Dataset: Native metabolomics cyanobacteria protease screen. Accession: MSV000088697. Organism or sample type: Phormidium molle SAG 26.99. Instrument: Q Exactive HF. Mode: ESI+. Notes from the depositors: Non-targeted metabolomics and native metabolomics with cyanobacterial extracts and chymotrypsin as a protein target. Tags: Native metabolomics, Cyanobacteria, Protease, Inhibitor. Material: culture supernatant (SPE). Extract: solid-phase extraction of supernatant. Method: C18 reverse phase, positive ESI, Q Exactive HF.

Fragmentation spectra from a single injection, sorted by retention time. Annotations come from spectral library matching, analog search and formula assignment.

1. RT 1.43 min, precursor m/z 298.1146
<70.066, 410> <C4H8N+>
<136.076, 1188> <C8H10NO+>
<152.057, 10000> <C5H6N5O+>
<166.072, 1283>
<266.186, 797>
<284.031, 533>
Annotation: Composition C11H16N5O5+; not identified further.

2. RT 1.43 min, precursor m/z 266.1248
<81.034, 1036> <C5H5O+>
<117.055, 625> <C5H9O3+>
<150.077, 10000> <C6H8N5+>
<217.023, 552>
Annotation: Likely formula C11H15N5O3 ([M+H]+, ion C11H16N5O3+).
Ranked candidates for C11H15N5O3 [M+H]+: N6-Methyl-deoxyadenosine, CNc1ncnc2c1ncn2C1CC(O)C(CO)O1, p=0.22; something else, p=0.78

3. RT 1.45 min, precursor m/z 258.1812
<53.963, 445>
<70.066, 10000> <C4H8N+>
<72.081, 3965> <C4H10N+>
<84.081, 529> <C5H10N+>
<86.061, 762> <C4H8NO+>
<86.097, 950> <C5H12N+>
<100.076, 701> <C5H10NO+>
<112.076, 2123> <C6H10NO+>
<114.092, 3059> <C6H12NO+>
<126.091, 3838> <C7H12NO+>
<128.107, 5376> <C7H14NO+>
<185.129, 2358> <C9H17N2O2+>
<199.144, 4973> <C10H19N2O2+>
Annotation: Composition C12H24N3O3+; not identified further.

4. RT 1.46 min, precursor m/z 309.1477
<59.050, 822> <C3H7O+>
<86.061, 5796> <C4H8NO+>
<90.038, 1917> <C3H8NS+>
<97.029, 479> <C5H5O2+>
<98.060, 1368> <C5H8NO+>
<100.076, 3650> <C5H10NO+>
<108.048, 4536> <C3H10NOS+>
<115.087, 8657> <C5H11N2O+>
<125.071, 525> <C6H9N2O+>
<150.058, 725> <C5H12NO2S+>
<161.074, 772> <C6H13N2OS+>
<171.149, 634> <C9H19N2O+>
<179.085, 10000> <C6H15N2O2S+>
<184.097, 1148> <C9H14NO3+>
<193.133, 980>
<227.139, 1331> <C11H19N2O3+>
<291.137, 1500> <C12H23N2O4S+>
<303.330, 476>
Annotation: Likely formula C12H24N2O5S ([M+H]+, ion C12H25N2O5S+).

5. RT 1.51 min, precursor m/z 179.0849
<59.050, 1034> <C3H7O+>
<86.061, 10000> <C4H8NO+>
<90.038, 1776> <C3H8NS+>
<98.060, 846> <C5H8NO+>
<108.048, 3574> <C3H10NOS+>
<115.087, 7329> <C5H11N2O+>
<161.095, 829>
<179.084, 1407> <precursor>
Annotation: Composition C6H15N2O2S+; not identified further.

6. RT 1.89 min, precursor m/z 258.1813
<72.045, 638> <C3H6NO+>
<72.081, 561> <C4H10N+>
<100.076, 10000> <C5H10NO+>
<114.092, 2052> <C6H12NO+>
<198.160, 2148> <C10H20N3O+>
<199.144, 1554> <C10H19N2O2+>
<216.171, 539> <C10H22N3O2+>
<230.186, 2664> <C11H24N3O2+>
<240.170, 1229> <C12H22N3O2+>
Annotation: Composition C12H24N3O3+; not identified further.

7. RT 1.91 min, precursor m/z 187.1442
<55.935, 898>
<70.066, 774> <C4H8N+>
<72.045, 1792> <C3H6NO+>
<72.081, 1970> <C4H10N+>
<72.938, 2122>
<86.097, 5688> <C5H12N+>
<88.022, 476>
<90.948, 1675>
<108.959, 457>
<113.964, 1748>
<114.092, 7305> <C6H12NO+>
<128.107, 10000> <C7H14NO+>
<130.982, 504>
<131.118, 4504> <C6H15N2O+>
<131.974, 1153>
<145.134, 8979> <C7H17N2O+>
<181.987, 626>
<187.144, 2208> <precursor>
Annotation: Likely formula C9H18N2O2 ([M+H]+, ion C9H19N2O2+). Likely class: Carboxylic acids and derivatives.
Ranked candidates for C9H18N2O2 [M+H]+: N-(4-acetamidobutyl)propanamide, CCC(=O)NCCCCNC(C)=O (in silico), p=0.07; N-(5-acetamidopentyl)acetamide, CC(=O)NCCCCCNC(C)=O, p=0.07; something else, p=0.86

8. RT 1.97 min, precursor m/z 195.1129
<70.066, 5483> <C4H8N+>
<89.060, 605>
<98.061, 2192> <C5H8NO+>
<100.076, 1674> <C5H10NO+>
<108.045, 910> <C6H6NO+>
<110.060, 840> <C6H8NO+>
<135.092, 1274> <C8H11N2+>
<136.076, 10000> <C8H10NO+>
<138.066, 853>
<153.068, 431>
<153.102, 1498> <C8H13N2O+>
<171.996, 723>
<184.956, 457>
<195.113, 8916> <precursor>
Annotation: Composition C10H15N2O2+; not identified further.

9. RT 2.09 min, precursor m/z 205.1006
<72.045, 3110> <C3H6NO+>
<75.027, 5845> <C3H7S+>
<92.053, 1087> <C3H10NS+>
<98.060, 815> <C5H8NO+>
<114.055, 10000> <C5H8NO2+>
<146.063, 591> <C6H12NOS+>
<163.090, 848> <C6H15N2OS+>
<167.055, 413>
Annotation: Likely formula C8H16N2O2S ([M+H]+, ion C8H17N2O2S+).
Ranked candidates for C8H16N2O2S [M+H]+: CSCCNC(=O)CCNC(C)=O (in silico), p=0.22; something else, p=0.78

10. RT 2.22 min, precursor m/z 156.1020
<56.050, 500> <C3H6N+>
<110.097, 8735> <C7H12N+>
<138.091, 10000> <C8H12NO+>
<156.102, 1901> <precursor>
Annotation: Likely formula C8H13NO2 ([M+H]+, ion C8H14NO2+).

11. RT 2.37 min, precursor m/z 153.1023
<82.934, 707>
<93.070, 409> <C7H9+>
<107.061, 566> <C6H7N2+>
<107.086, 400>
<123.092, 6777> <C7H11N2+>
<129.986, 894>
<130.982, 452>
<135.092, 10000> <C8H11N2+>
<153.102, 9526> <precursor>
Annotation: Composition C8H13N2O+; not identified further.

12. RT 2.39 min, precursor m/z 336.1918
<70.066, 517> <C4H8N+>
<72.081, 4585> <C4H10N+>
<120.081, 10000> <C8H10N+>
<219.149, 3198> <C13H19N2O+>
<331.788, 435>
Annotation: Likely formula C17H25N3O4 ([M+H]+, ion C17H26N3O4+).
Ranked candidates for C17H25N3O4 [M+H]+: Phe-Val-Ala, CC(NC(=O)C(NC(=O)C(N)Cc1ccccc1)C(C)C)C(=O)O, p=0.12; Val-Phe-Ala, CC(NC(=O)C(Cc1ccccc1)NC(=O)C(N)C(C)C)C(=O)O, p=0.08; something else, p=0.80

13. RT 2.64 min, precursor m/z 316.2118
<62.061, 740> <C2H8NO+>
<81.071, 854> <C6H9+>
<84.081, 482> <C5H10N+>
<86.097, 1451> <C5H12N+>
<102.092, 10000> <C5H12NO+>
<115.039, 506> <C5H7O3+>
<123.117, 2126> <C9H15+>
<128.107, 402> <C7H14NO+>
<316.212, 1779> <precursor>
Annotation: Likely formula C16H29NO5 ([M+H]+, ion C16H30NO5+).
Ranked candidates for C16H29NO5 [M+H]+: COC(=O)CCC(=O)OCCN1C(C)(C)CC(O)CC1(C)C, p=0.10; CC1(C)CC(OC(=O)CCCC(=O)O)CC(C)(C)N1CCO (in silico), p=0.04; COC(=O)CCC(=O)OC1CC(C)(C)N(CCO)C(C)(C)C1 (in silico), p=0.04; something else, p=0.82

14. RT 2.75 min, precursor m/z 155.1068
<51.941, 1019>
<57.034, 1975> <C3H5O+>
<67.055, 2274> <C5H7+>
<69.071, 863> <C5H9+>
<71.050, 1219> <C4H7O+>
<72.938, 1367>
<81.070, 1007> <C6H9+>
<84.081, 789>
<90.948, 841>
<95.086, 3000> <C7H11+>
<97.065, 1615> <C6H9O+>
<99.045, 1010> <C5H7O2+>
<109.102, 10000> <C8H13+>
<113.964, 1617>
<116.966, 2034>
<130.982, 816>
<137.096, 808> <C9H13O+>
<155.107, 1986> <precursor>
Annotation: Composition C9H15O2+; not identified further.

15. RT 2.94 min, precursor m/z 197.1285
<100.076, 2344> <C5H10NO+>
<110.060, 1390> <C6H8NO+>
<137.107, 597> <C8H13N2+>
<138.091, 10000> <C8H12NO+>
<155.118, 1389> <C8H15N2O+>
<197.129, 1346> <precursor>
Annotation: Composition C10H17N2O2+; not identified further.

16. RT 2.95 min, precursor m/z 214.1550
<113.071, 1290> <C5H9N2O+>
<155.118, 10000> <C8H15N2O+>
<172.144, 2153> <C8H18N3O+>
<214.155, 3040> <precursor>
Annotation: Likely formula C10H19N3O2 ([M+H]+, ion C10H20N3O2+).
Ranked candidates for C10H19N3O2 [M+H]+: CC(=O)NCCCCN1CCCNC1=O (in silico), p=0.13; something else, p=0.87

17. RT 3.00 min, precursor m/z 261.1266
<75.027, 10000> <C3H7S+>
<98.060, 403> <C5H8NO+>
<120.081, 430> <C8H10N+>
<125.071, 7666> <C6H9N2O+>
<128.071, 4202> <C6H10NO2+>
<146.064, 1278> <C6H12NOS+>
<170.081, 2339>
<173.074, 1169> <C7H13N2OS+>
<197.129, 400> <C10H17N2O2+>
<261.126, 5923> <precursor>
Annotation: Composition C11H21N2O3S+; not identified further.

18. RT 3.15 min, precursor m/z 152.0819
<95.061, 5757> <C5H7N2+>
<96.081, 249> <C6H10N+>
<107.960, 308>
<111.056, 1553> <C5H7N2O+>
<123.055, 525> <C6H7N2O+>
<124.087, 530> <C6H10N3+>
<128.987, 657>
<134.071, 1538> <C7H8N3+>
<139.050, 554>
<152.082, 10000> <precursor>
Annotation: Composition C7H10N3O+; not identified further.

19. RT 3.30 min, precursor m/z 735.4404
<72.081, 687> <C4H10N+>
<74.060, 672> <C3H8NO+>
<84.045, 750> <C4H6NO+>
<84.081, 3794> <C5H10N+>
<120.081, 3276> <C8H10N+>
<129.102, 10000> <C6H13N2O+>
<183.149, 452>
<191.118, 2808> <C11H15N2O+>
<212.138, 1132> <C8H16N6O+•>
<219.113, 1649> <C12H15N2O2+>
<230.150, 3840> <C10H20N3O3+>
<320.160, 576>
<329.219, 470> <C15H29N4O4+>
<430.245, 620> <C21H36NO8+>
<448.255, 462> <C21H38NO9+>
<529.318, 1066>
<547.325, 1968> <C27H43N6O6+>
<646.389, 652>
Annotation: Likely formula C35H58N8O9 ([M+H]+, ion C35H59N8O9+).
Ranked candidates for C35H58N8O9 [M+H]+: CC(N)C(=O)NC(Cc1ccccc1)C(=O)NC(C(=O)NC(CCCCN)C(=O)NC(C(=O)NC(C(=O)NC(C)C(=O)O)C(C)C)C(C)C)C(C)O (in silico), p=0.14; something else, p=0.86

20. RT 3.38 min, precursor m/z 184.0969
<107.049, 750> <C7H7O+>
<120.081, 1720> <C8H10N+>
<124.075, 734> <C7H10NO+>
<148.076, 10000> <C9H10NO+>
<166.087, 2100> <C9H12NO2+>
<184.097, 3359> <precursor>
Annotation: Likely formula C9H13NO3 ([M+H]+, ion C9H14NO3+).
Ranked candidates for C9H13NO3 [M+H]+: 7-methyl-6,7a-dihydro-5H-cyclopenta[c]pyridine-4a,5,7-triol, CC1(O)CC(O)C2(O)C=CN=CC12, p=0.06; 4-(2-hydroxyethyl)-5-(hydroxymethyl)-2-methylpyridin-3-ol, Cc1ncc(CO)c(CCO)c1O, p=0.05; something else, p=0.89

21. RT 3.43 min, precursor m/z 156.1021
<69.070, 459> <C5H9+>
<82.066, 781> <C5H8N+>
<93.070, 583> <C7H9+>
<95.086, 672> <C7H11+>
<96.045, 1478> <C5H6NO+>
<96.081, 1022> <C6H10N+>
<97.053, 1272>
<97.065, 800> <C6H9O+>
<100.112, 493> <C6H14N+>
<110.060, 1349> <C6H8NO+>
<110.097, 1378> <C7H12N+>
<121.064, 451> <C8H9O+>
<125.084, 505>
<126.092, 5146> <C7H12NO+>
<132.978, 903>
<138.091, 10000> <C8H12NO+>
<150.969, 467>
<156.102, 8599> <precursor>
Annotation: Likely formula C8H13NO2 ([M+H]+, ion C8H14NO2+).

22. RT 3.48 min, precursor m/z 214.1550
<72.082, 484> <C4H10N+>
<100.076, 7920> <C5H10NO+>
<127.087, 1366> <C6H11N2O+>
<141.000, 837>
<154.134, 408> <C8H16N3+>
<155.118, 10000> <C8H15N2O+>
<158.027, 425>
<172.144, 962> <C8H18N3O+>
<214.155, 5728> <precursor>
Annotation: Composition C10H20N3O2+; not identified further.

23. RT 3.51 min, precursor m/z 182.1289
<72.045, 2019> <C3H6NO+>
<72.081, 2903> <C4H10N+>
<114.092, 10000> <C6H12NO+>
<116.966, 685>
<123.092, 7349> <C7H11N2+>
<139.982, 938>
<182.129, 3406> <precursor>
Annotation: Likely formula C9H15N3O ([M+H]+, ion C9H16N3O+).
Ranked candidates for C9H15N3O [M+H]+: CC(=O)NCCCCn1cccn1 (in silico), p=0.15; N-(4-imidazol-1-ylbutyl)acetamide, CC(=O)NCCCCn1ccnc1, p=0.11; something else, p=0.74

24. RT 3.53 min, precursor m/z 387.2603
<86.097, 10000> <C5H12N+>
<157.133, 2192> <C8H17N2O+>
<185.129, 2181> <C9H17N2O2+>
<203.139, 859> <C9H19N2O3+>
<216.963, 894>
Annotation: Likely formula C18H34N4O5 ([M+H]+, ion C18H35N4O5+).
Ranked candidates for C18H34N4O5 [M+H]+: CCC(C)C(N)C(=O)NC(C)C(=O)NC(C)C(=O)NC(C(=O)O)C(C)CC, p=0.05; CC(C)CC(N)C(=O)NC(C)C(=O)NC(C)C(=O)NC(CC(C)C)C(=O)O (in silico), p=0.04; CC(C)CC(NC(=O)C(C)NC(=O)C(CC(C)C)NC(=O)C(C)N)C(=O)O, p=0.04; something else, p=0.87

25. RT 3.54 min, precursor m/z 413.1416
<120.066, 1176> <C4H10NO3+ (piece *NC(C(=O)O)C(C)O)>
<136.062, 10000> <C5H6N5+ protonated adenine>
<162.041, 6445>
<281.099, 3098>
Annotation: N6-Threonylcarbamoyladenosine, C15H20N6O8, [M+H]+, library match (level 2). SMILES CC(O)C(NC(=O)Nc1ncnc2c1ncn2C1OC(CO)C(O)C1O)C(=O)O

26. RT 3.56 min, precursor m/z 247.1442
<201.139, 3745> <C13H17N2+>
<229.134, 10000> <C14H17N2O+>
<247.144, 7544> <precursor>
Annotation: Composition C14H19N2O2+; not identified further.

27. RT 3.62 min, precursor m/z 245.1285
<74.097, 695> <C4H12N+>
<86.097, 482> <C5H12N+>
<184.099, 1131> <C12H12N2+•>
<199.123, 578> <C13H15N2+>
<212.095, 489>
<227.118, 10000> <C14H15N2O+>
<245.128, 1182> <precursor>
Annotation: Composition C14H17N2O2+; not identified further.

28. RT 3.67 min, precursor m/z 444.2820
<86.097, 10000> <C5H12N+>
<131.118, 3027> <C6H15N2O+>
<197.128, 438>
<208.097, 641> <C11H14NO3+>
<225.123, 1056> <C9H15N5O2+•>
<242.150, 2693> <C11H20N3O3+>
Annotation: Likely formula C20H37N5O6 ([M+H]+, ion C20H38N5O6+).

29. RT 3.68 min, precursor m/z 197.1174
<67.055, 839> <C5H7+>
<81.070, 771> <C6H9+>
<85.065, 982> <C5H9O+>
<93.070, 1378> <C7H9+>
<95.050, 3418> <C6H7O+>
<95.086, 1129> <C7H11+>
<107.086, 885> <C8H11+>
<109.102, 2208> <C8H13+>
<111.044, 2710> <C6H7O2+>
<119.085, 983>
<121.101, 751>
<123.044, 3574> <C7H7O2+>
<133.101, 1552> <C10H13+>
<137.096, 10000> <C9H13O+>
<141.054, 2236> <C7H9O3+>
<161.096, 1138> <C11H13O+>
<179.106, 1552>
<197.116, 2451> <precursor>
Annotation: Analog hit: 3-hydroxy-4-decenoic acid | CCCCCC=CC(O)CC(=O)O | [M+H-H2O]+ | delta +27.9949 | +CO. (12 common, 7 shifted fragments) Ion formula C11H17O3+. The formula is firmer than the structure.
